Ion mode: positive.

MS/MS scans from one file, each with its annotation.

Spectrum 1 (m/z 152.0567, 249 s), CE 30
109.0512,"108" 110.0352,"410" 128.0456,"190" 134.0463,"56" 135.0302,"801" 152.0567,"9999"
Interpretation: Neutral formula C5H5N5O ([M+H]+); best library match guanine, SMILES Nc1nc(=O)c2[nH]cnc2[nH]1.

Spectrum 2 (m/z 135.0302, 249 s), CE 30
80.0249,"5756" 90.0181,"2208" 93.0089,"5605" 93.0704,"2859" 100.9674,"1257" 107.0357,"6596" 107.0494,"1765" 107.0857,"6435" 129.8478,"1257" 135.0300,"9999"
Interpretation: Composition C5H3N4O+; not identified further. Another ion of the same compound would help confirm this. Confidence 0.97.

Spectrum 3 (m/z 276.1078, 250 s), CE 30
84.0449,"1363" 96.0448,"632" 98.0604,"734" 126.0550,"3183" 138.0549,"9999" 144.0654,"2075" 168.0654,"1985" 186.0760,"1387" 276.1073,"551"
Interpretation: Composition C11H18NO7+; not identified further. Likely class: Organooxygen compounds. Confidence 1.00.

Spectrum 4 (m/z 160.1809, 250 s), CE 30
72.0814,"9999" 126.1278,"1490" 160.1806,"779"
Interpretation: Composition C8H22N3+; not identified further. Confidence 1.00.

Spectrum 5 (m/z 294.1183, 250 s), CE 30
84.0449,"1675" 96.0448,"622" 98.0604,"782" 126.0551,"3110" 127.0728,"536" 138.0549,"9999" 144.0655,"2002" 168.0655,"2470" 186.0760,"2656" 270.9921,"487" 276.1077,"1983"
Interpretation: Putatively N-Acetylmuramic Acid (C11H19NO8, [M+H]+): C(=O)(O)C(C)OC1C(O)C(CO)OC(O)C1N=C(C)O Regioisomers cannot be ruled out by MS2.

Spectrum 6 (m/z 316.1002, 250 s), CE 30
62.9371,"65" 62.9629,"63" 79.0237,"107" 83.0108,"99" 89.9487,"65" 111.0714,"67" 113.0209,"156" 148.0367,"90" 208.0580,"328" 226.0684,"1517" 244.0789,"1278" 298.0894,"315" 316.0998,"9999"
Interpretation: N-Acetylmuramic Acid, C11H19NO8, [M+Na]+, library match (level 2). SMILES CC(O)=NC1C(O)OC(CO)C(O)C1OC(C)C(=O)O

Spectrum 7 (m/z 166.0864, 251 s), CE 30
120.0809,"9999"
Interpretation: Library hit: Phenylalanine; C9H11NO2; [M+H]+; C(=O)(O)C(N)Cc1ccccc1.

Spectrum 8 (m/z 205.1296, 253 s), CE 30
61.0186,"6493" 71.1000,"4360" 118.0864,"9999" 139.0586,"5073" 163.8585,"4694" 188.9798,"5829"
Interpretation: Unknown.
